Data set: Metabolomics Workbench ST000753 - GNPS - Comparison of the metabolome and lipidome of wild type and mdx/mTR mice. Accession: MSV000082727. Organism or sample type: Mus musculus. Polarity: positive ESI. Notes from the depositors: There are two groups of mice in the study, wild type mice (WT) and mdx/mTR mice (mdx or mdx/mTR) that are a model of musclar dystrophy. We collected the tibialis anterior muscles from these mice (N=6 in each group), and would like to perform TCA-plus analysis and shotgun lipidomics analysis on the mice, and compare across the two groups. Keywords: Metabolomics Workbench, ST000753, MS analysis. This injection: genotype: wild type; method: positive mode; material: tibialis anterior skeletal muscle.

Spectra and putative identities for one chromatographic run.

{"spectrum": "F1", "selected_ion_mz": 454.2905, "charge": "1+", "rt_seconds": 99, "masses": [155.0088, 216.0637, 239.2405, 282.2820, 312.2868, 313.2743, 393.2410, 436.2834, 454.2930], "heights": [1, 2, 1, 4, 1, 61, 4, 23, 100], "assignment": ["", "C5H15NO6P+", "", "", "", "C19H37O3+", "C19H38O6P+ (C2H7NO lost)", "C21H43NO6P+ (H2O lost)", "C21H45NO7P+ precursor"]}
-> LPE 16:0, C21H44NO7P, [M+H]+ (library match). The spectrum gives chain length, not branching or attachment site. Compound class: lysophosphatidylethanolamine.

{"spectrum": "F2", "selected_ion_mz": 570.4586, "charge": "1+", "rt_seconds": 115, "masses": [89.0602, 133.0856, 177.1115, 221.1386, 283.1752, 327.2014, 371.2281, 512.3600, 553.4297, 570.4573], "heights": [5, 10, 7, 2, 1, 2, 46, 3, 8, 100], "assignment": ["C4H9O2+", "C6H13O3+", "C8H17O4+", "", "", "C14H31O8+", "C16H35O9+", "", "C29H61O9+ (NH3 lost)", "C29H64NO9+ precursor"]}
-> Ion C29H64NO9+, likely [M+NH4]+ of C29H60O9; structure open. Likely class: Organooxygen compounds.
Possible structures for C29H60O9 [M+NH4]+ (probability): CCCCCCCCCCCC(C)OCCOCCOCCOCCOCCOCCOCCOCCO: 0.23; CCCCCCCCCCCCCOCCOCCOCCOCCOCCOCCOCCOCCO: 0.06; CCCCCCC(CCCCCC)OCCOCCOCCOCCOCCOCCOCCOCCO (in silico): 0.03; not listed: 0.68

{"spectrum": "F3", "selected_ion_mz": 379.2384, "charge": "1+", "rt_seconds": 124, "masses": [204.0808, 232.0754, 250.0857, 319.1845, 362.2151, 379.2382], "heights": [11, 90, 100, 4, 16, 23], "assignment": ["C15H10N+ (*C(C#N)=C(c1ccccc1)c1ccccc1)", "", "C16H12NO2+ (*OC(=O)C(C#N)=C(c1ccccc1)c1ccccc1)", "", "", "C24H31N2O2+ precursor"]}
-> C24H27NO2, seen as [M+NH4]+; assigned to Octocrylene, CCCCC(CC)COC(=O)C(C#N)=C(c1ccccc1)c1ccccc1. Likely class: Benzene and substituted derivatives.
Possible structures for C24H27NO2 [M+NH4]+ (probability): Octocrylene, CCCCC(CC)COC(=O)C(C#N)=C(c1ccccc1)c1ccccc1: 0.94; not listed: 0.06

{"spectrum": "F4", "selected_ion_mz": 526.4319, "charge": "1+", "rt_seconds": 124, "masses": [89.0610, 133.0857, 177.1109, 223.0523, 283.1759, 327.2016, 453.1241, 509.1841, 509.4023, 526.4310], "heights": [6, 12, 6, 2, 2, 49, 6, 22, 14, 100], "assignment": ["", "", "", "", "C12H27O7+", "C14H31O8+", "", "", "C27H57O8+ (NH3 lost)", "C27H60NO8+ precursor"]}
-> Ion C27H60NO8+, likely [M+NH4]+ of C27H56O8; structure open. Likely class: Organooxygen compounds.

{"spectrum": "F5", "selected_ion_mz": 422.3260, "charge": "1+", "rt_seconds": 138, "masses": [131.0848, 145.1014, 173.1323, 215.1806, 295.2393, 313.2527, 331.2571, 387.2921, 405.3006, 422.3286], "heights": [11, 10, 9, 9, 15, 42, 8, 19, 100, 77], "assignment": ["C10H11+", "C11H13+", "C13H17+", "C16H23+", "", "C22H33O+", "", "", "C25H41O4+ (NH3 lost)", "C25H44NO4+ precursor"]}
-> Composition C25H44NO4+; not identified further. Likely class: Glycerolipids.

{"spectrum": "F6", "selected_ion_mz": 306.3001, "charge": "1+", "rt_seconds": 143, "masses": [57.0706, 71.0868, 89.0600, 107.0696, 113.0608, 219.1752, 289.2002, 289.2375, 289.2744, 306.2985], "heights": [7, 6, 23, 58, 7, 8, 6, 10, 100, 56], "assignment": ["C4H9+", "", "", "C4H11O3+", "", "", "", "", "C17H37O3+ (NH3 lost)", "C17H40NO3+ precursor"]}
-> Ion C17H40NO3+, likely [M+NH4]+ of C17H36O3; structure open. Likely class: Organooxygen compounds.
Possible structures for C17H36O3 [M+NH4]+ (probability): 2-(2-tridecoxyethoxy)ethanol, CCCCCCCCCCCCCOCCOCCO: 0.44; 2-[2-(11-methyldodecoxy)ethoxy]ethanol, CC(C)CCCCCCCCCCOCCOCCO: 0.03; not listed: 0.53

{"spectrum": "F7", "selected_ion_mz": 550.3853, "charge": "1+", "rt_seconds": 146, "masses": [119.0845, 120.0877, 184.0734, 263.1271, 309.1252, 413.1967, 532.3806, 533.2834, 533.3187, 550.3858], "heights": [6, 2, 26, 2, 2, 2, 4, 23, 2, 100], "assignment": ["", "", "C5H15NO4P+", "C15H19O4+", "", "", "", "", "", "C28H57NO7P+ precursor"]}
-> Level 3: LPC 20:1 | C28H56NO7P | [M+H]+.

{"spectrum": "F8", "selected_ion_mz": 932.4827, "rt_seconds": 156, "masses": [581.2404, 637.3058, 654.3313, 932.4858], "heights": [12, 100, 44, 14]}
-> Unknown.

{"spectrum": "F9", "selected_ion_mz": 517.3676, "charge": "1+", "rt_seconds": 187, "masses": [149.0739, 239.2367, 261.1300, 310.2745, 387.3029, 499.3562, 517.3702], "heights": [6, 3, 3, 20, 100, 56, 39], "assignment": ["C5H13N2OS+", "", "", "C19H36NO2+", "C21H43N2O2S+", "C27H51N2O4S+ (H2O lost)", "C27H53N2O5S+ precursor"]}
-> Ion C27H53N2O5S+, likely [M+H]+ of C27H52N2O5S; structure open. Likely class: Fatty Acyls.
Possible structures for C27H52N2O5S [M+H]+ (probability): CCCCCCCCCCCCCCCC(=O)SCCNC(=O)CCNC(=O)C(O)C(C)(C)CO (in silico): 0.17; not listed: 0.83

{"spectrum": "F10", "selected_ion_mz": 543.3826, "charge": "1+", "rt_seconds": 194, "masses": [149.0737, 261.1263, 294.2788, 336.2914, 413.3204, 525.3744, 543.3808], "heights": [7, 3, 4, 18, 100, 51, 39], "assignment": ["C5H13N2OS+", "", "", "C21H38NO2+", "C23H45N2O2S+", "C29H53N2O4S+ (H2O lost)", "C29H55N2O5S+ precursor"]}
-> Ion C29H55N2O5S+, likely [M+H]+ of C29H54N2O5S; structure open. Likely class: Fatty Acyls.
Possible structures for C29H54N2O5S [M+H]+ (probability): CCCCCCCCC=CCCCCCCCC(=O)SCCNC(=O)CCNC(=O)C(O)C(C)(C)CO (in silico): 0.17; not listed: 0.83

{"spectrum": "F11", "selected_ion_mz": 691.4199, "charge": "1+", "rt_seconds": 202, "masses": [301.1407, 413.2659, 691.4131], "heights": [31, 100, 42], "assignment": ["C16H22NaO4+", "C24H38NaO4+", "C40H60NaO8+ precursor"]}
-> Composition C40H60NaO8+; not identified further.

{"spectrum": "F12", "selected_ion_mz": 360.2890, "charge": "1+", "rt_seconds": 224, "masses": [105.0332, 131.0874, 133.1009, 145.0985, 163.0744, 269.2261, 301.1406, 343.1629, 343.2646, 360.2902], "heights": [6, 6, 7, 8, 30, 6, 15, 6, 16, 100], "assignment": ["C7H5O+", "", "C10H13+", "", "C10H11O2+", "C20H29+ (C3H9NO2 lost)", "", "", "C23H35O2+ (NH3 lost)", "C23H38NO2+ precursor"]}
-> Composition C23H38NO2+; not identified further.

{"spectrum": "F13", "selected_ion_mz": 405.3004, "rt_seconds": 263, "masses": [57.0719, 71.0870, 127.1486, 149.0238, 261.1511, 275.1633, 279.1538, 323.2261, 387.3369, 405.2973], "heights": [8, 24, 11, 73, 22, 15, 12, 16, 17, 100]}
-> Unassigned.

{"spectrum": "F14", "selected_ion_mz": 762.5084, "charge": "1+", "rt_seconds": 267, "masses": [184.0744, 219.1673, 311.2627, 313.2754, 337.2744, 425.3462, 621.4879, 745.4703, 760.0771, 762.5068], "heights": [4, 2, 2, 2, 3, 1, 46, 2, 2, 100], "assignment": ["C5H15NO4P+", "", "", "", "C21H37O3+", "", "C41H65O4+", "", "", "C43H73NO8P+ precursor"]}
-> Formula only (level 4): ion C43H73NO8P+; adduct uncertain.

{"spectrum": "F15", "selected_ion_mz": 675.6799, "charge": "1+", "rt_seconds": 273, "masses": [184.0704, 285.1693, 303.3018, 321.3136, 338.3412, 397.2886, 397.3182, 621.3003, 675.6729], "heights": [2, 2, 7, 10, 100, 4, 2, 2, 63], "assignment": ["", "", "C17H39N2O2+", "C22H41O+", "C22H44NO+", "", "", "", "C44H87N2O2+ precursor"]}
-> Composition C44H87N2O2+; not identified further. Likely class: Fatty Acyls.

{"spectrum": "F16", "selected_ion_mz": 836.5427, "charge": "1+", "rt_seconds": 279, "masses": [184.0733, 337.2743, 385.2735, 647.5138, 651.5356, 801.5026, 818.5695, 819.5017, 819.5320, 836.5419], "heights": [5, 14, 11, 1, 15, 3, 5, 3, 3, 100], "assignment": ["", "C21H37O3+", "", "C40H72O4P+", "", "C46H74O9P+ (H2O + NH3 lost)", "", "", "", "C46H79NO10P+ precursor"]}
-> Fragments are those of a phosphatidylserine. Mass fits PS 40:6, C46H78NO10P, as [M+H]+. Only the total of carbons and double bonds is known.

{"spectrum": "F17", "selected_ion_mz": 762.5312, "charge": "1+", "rt_seconds": 295, "masses": [184.0727, 399.2506, 413.2623, 573.4883, 621.4940, 745.5083], "heights": [9, 4, 2, 100, 7, 13], "assignment": ["", "", "", "C37H65O4+", "", ""]}
-> phosphatidylglycerol (or its isomer BMP); PG 34:3; C40H73O10P; [M+NH4]+.

{"spectrum": "F18", "selected_ion_mz": 784.4905, "charge": "1+", "rt_seconds": 309, "masses": [184.0718, 385.2693, 643.4729, 726.5097, 784.4933], "heights": [3, 2, 78, 5, 100], "assignment": ["", "", "C43H63O4+", "", "C45H71NO8P+ precursor"]}
-> Composition C45H71NO8P+; not identified further. Likely class: Glycerophospholipids.

{"spectrum": "F19", "selected_ion_mz": 750.5050, "charge": "1+", "rt_seconds": 313, "masses": [146.9826, 184.0737, 545.4565, 567.4403, 691.4282, 750.5071], "heights": [1, 1, 3, 10, 14, 100], "assignment": ["C2H5NaO4P+", "", "", "", "C37H65NaO8P+ (C3H9N lost)", "C40H74NNaO8P+ precursor"]}
-> Ion C40H74NNaO8P+, likely [M+Na]+ of C40H74NO8P; structure open. Likely class: Glycerophospholipids.

{"spectrum": "F20", "selected_ion_mz": 808.5117, "charge": "1+", "rt_seconds": 314, "masses": [623.5042, 649.5184, 790.5382, 808.5166], "heights": [100, 9, 12, 95], "assignment": ["", "C43H69O4+", "", "C44H75NO10P+ precursor"]}
-> phosphatidylserine; PS 38:6; C44H74NO10P; [M+H]+.

{"spectrum": "F21", "selected_ion_mz": 738.5284, "charge": "1+", "rt_seconds": 316, "masses": [184.0715, 549.4866, 555.4332, 597.4749, 623.5032, 679.4350, 679.5187, 680.5080, 721.5024], "heights": [3, 100, 3, 2, 2, 3, 4, 15, 12], "assignment": ["", "C35H65O4+", "", "", "", "", "", "", "C38H74O10P+ (NH3 lost)"]}
-> [M+NH4]+ of PG 32:1, C38H73O10P (rule-based lipid annotation). Sum composition; the individual chains are not resolved.

{"spectrum": "F22", "selected_ion_mz": 366.3739, "charge": "1+", "rt_seconds": 325, "masses": [88.1125, 279.1026, 284.2944, 331.3234, 366.3736], "heights": [100, 3, 2, 2, 17], "assignment": ["C5H14N+", "", "", "", "C24H48NO+ precursor"]}
-> Composition C24H48NO+; not identified further.
Possible structures for C24H47NO [M+H]+ (probability): N-pentylnonadec-9-enamide, CCCCCCCCCC=CCCCCCCCC(=O)NCCCCC: 0.23; not listed: 0.77

{"spectrum": "F23", "selected_ion_mz": 747.5181, "charge": "1+", "rt_seconds": 328, "masses": [184.0752, 301.1425, 469.3207, 469.3605, 575.5030, 689.5524, 747.5251], "heights": [4, 16, 3, 9, 100, 6, 29], "assignment": ["", "", "", "", "C37H67O4+", "", "C40H76O10P+ precursor"]}
-> Ion C40H76O10P+, likely [M+H]+ of C40H75O10P; structure open. Likely class: Glycerophospholipids.

{"spectrum": "F24", "selected_ion_mz": 764.5415, "charge": "1+", "rt_seconds": 329, "masses": [184.0734, 575.5029, 595.4702, 623.5035, 706.5306, 727.5044, 747.5189], "heights": [3, 100, 2, 7, 14, 2, 11], "assignment": ["", "C37H67O4+", "", "", "", "", "C40H76O10P+ (NH3 lost)"]}
-> Level 3: PG 34:2 | C40H75O10P | [M+NH4]+. Sum composition; the individual chains are not resolved.

{"spectrum": "F25", "selected_ion_mz": 778.5395, "charge": "1+", "rt_seconds": 331, "masses": [86.0978, 124.9998, 184.0727, 450.2979, 468.3082, 550.3299, 595.4701, 776.0551, 778.5367], "heights": [1, 2, 22, 1, 1, 1, 1, 4, 100], "assignment": ["", "C2H6O4P+", "C5H15NO4P+", "", "", "", "", "", "C44H77NO8P+ precursor"]}
-> [M+H]+ of PC 36:6, C44H76NO8P (rule-based lipid annotation).

{"spectrum": "F26", "selected_ion_mz": 890.5771, "charge": "1+", "rt_seconds": 337, "masses": [184.0722, 327.2882, 613.5198, 804.5533, 805.5626, 806.5675, 807.5656, 808.5206, 832.5803, 873.5623], "heights": [7, 4, 100, 5, 29, 3, 5, 4, 23, 20], "assignment": ["", "C20H39O3+", "C40H69O4+", "", "", "", "", "", "", ""]}
-> Composition C46H85NO13P+; not identified further. Likely class: Glycerophospholipids.

{"spectrum": "F27", "selected_ion_mz": 930.6122, "charge": "1+", "rt_seconds": 360, "masses": [650.3099, 653.5514, 870.5571, 913.5822], "heights": [2, 100, 3, 17], "assignment": ["", "", "", "C49H86O13P+ (NH3 lost)"]}
-> phosphatidylinositol; PI 40:5; C49H85O13P; [M+NH4]+.

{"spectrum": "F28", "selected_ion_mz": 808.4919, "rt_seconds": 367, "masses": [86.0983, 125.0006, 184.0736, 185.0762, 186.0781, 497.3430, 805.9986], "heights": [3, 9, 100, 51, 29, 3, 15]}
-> Unassigned.

{"spectrum": "F29", "selected_ion_mz": 832.5886, "charge": "1+", "rt_seconds": 375, "masses": [86.0983, 125.0004, 184.0735, 522.3573, 829.9316, 832.5845], "heights": [1, 1, 18, 1, 3, 100], "assignment": ["", "C2H6O4P+", "C5H15NO4P+", "", "", "C48H83NO8P+ precursor"]}
-> Fragments are those of a phosphatidylcholine. Mass fits PC 40:7, C48H82NO8P, as [M+H]+. Only the total of carbons and double bonds is known.

{"spectrum": "F30", "selected_ion_mz": 740.5221, "charge": "1+", "rt_seconds": 384, "masses": [313.2751, 599.5041, 740.5240], "heights": [13, 100, 46], "assignment": ["C19H37O3+", "C39H67O4+", "C41H75NO8P+ precursor"]}
-> Composition C41H75NO8P+; not identified further. Likely class: Glycerophospholipids.

{"spectrum": "F31", "selected_ion_mz": 730.5339, "charge": "1+", "rt_seconds": 389, "masses": [184.0725, 185.0709, 575.5131, 575.5433, 589.5130, 589.5464, 713.5952, 730.5404], "heights": [18, 1, 11, 1, 2, 1, 1, 100], "assignment": ["C5H15NO4P+", "", "", "", "", "", "", "C40H77NO8P+ precursor"]}
-> Composition C40H77NO8P+; not identified further. Likely class: Glycerophospholipids.

{"spectrum": "F32", "selected_ion_mz": 866.5707, "charge": "1+", "rt_seconds": 391, "masses": [184.0731, 681.5750, 725.5493, 808.5861, 866.5756], "heights": [9, 2, 61, 100, 87], "assignment": ["C5H15NO4P+", "", "C49H73O4+", "", "C51H81NO8P+ precursor"]}
-> Formula only (level 4): ion C51H81NO8P+; adduct uncertain.

{"spectrum": "F33", "selected_ion_mz": 792.5904, "charge": "1+", "rt_seconds": 398, "masses": [124.9996, 184.0729, 480.3446, 552.3448, 651.5352, 734.5696, 790.0589, 792.5887], "heights": [1, 25, 1, 2, 14, 23, 2, 100], "assignment": ["C2H6O4P+", "C5H15NO4P+", "", "C30H51NO6P+", "", "", "", "C46H83NO7P+ precursor"]}
-> Level 3: PC O-38:6 | C46H82NO7P | [M+H]+.

{"spectrum": "F34", "selected_ion_mz": 689.5559, "charge": "1+", "rt_seconds": 399, "masses": [184.0739, 264.2685, 308.2928, 530.5307, 548.5402, 628.5116, 671.5413, 671.5673, 689.5600], "heights": [4, 7, 5, 34, 93, 4, 9, 3, 100], "assignment": ["", "C18H34N+", "", "C36H68NO+", "C36H70NO2+", "", "", "", "C38H78N2O6P+ precursor"]}
-> Ion C38H78N2O6P+, likely [M+H]+ of C38H77N2O6P; structure open. Likely class: Organic phosphoric acids and derivatives.

{"spectrum": "F35", "selected_ion_mz": 742.5743, "charge": "1+", "rt_seconds": 401, "masses": [184.0734, 502.3289, 601.5189, 742.5737], "heights": [21, 1, 12, 100], "assignment": ["C5H15NO4P+", "", "C39H69O4+", "C42H81NO7P+ precursor"]}
-> [M+H]+ of PC O-34:3, C42H80NO7P.

{"spectrum": "F36", "selected_ion_mz": 606.5078, "charge": "1+", "rt_seconds": 407, "masses": [261.2229, 285.2454, 309.2421, 311.2583, 335.2574, 337.2732, 361.2739, 571.4713, 589.4841, 606.5103], "heights": [4, 5, 14, 25, 19, 19, 4, 61, 41, 100], "assignment": ["", "", "C19H33O3+", "C19H35O3+", "C21H35O3+", "C21H37O3+", "C23H37O3+", "C37H63O4+ (H2O + NH3 lost)", "C37H65O5+ (NH3 lost)", "C37H68NO5+ precursor"]}
-> Lipid: DG 34:4 (C37H64O5, [M+NH4]+).

{"spectrum": "F37", "selected_ion_mz": 538.5233, "charge": "1+", "rt_seconds": 411, "masses": [236.2383, 252.2710, 264.2671, 282.2794, 283.0478, 490.5065, 502.5016, 520.5077, 521.5060, 538.5238], "heights": [6, 3, 52, 6, 3, 3, 9, 100, 3, 23], "assignment": ["", "", "C18H34N+", "C18H36NO+", "", "", "", "C34H66NO2+ (H2O lost)", "", "C34H68NO3+ precursor"]}
-> C34H67NO3, seen as [M+H]+: Cer 18:1;O2/16:0. Class: ceramide.

{"spectrum": "F38", "selected_ion_mz": 762.5468, "charge": "1+", "rt_seconds": 412, "masses": [184.0732, 185.0765, 186.0773, 293.2836, 378.2767, 385.2737, 508.2850, 621.5223, 744.5261, 760.1577], "heights": [100, 30, 12, 4, 40, 83, 5, 26, 4, 5], "assignment": ["C5H15NO4P+", "", "", "", "C19H41NO4P+", "C25H37O3+", "C27H43NO6P+", "", "", ""]}
-> Composition C44H77NO7P+; not identified further. Likely class: Glycerophospholipids.
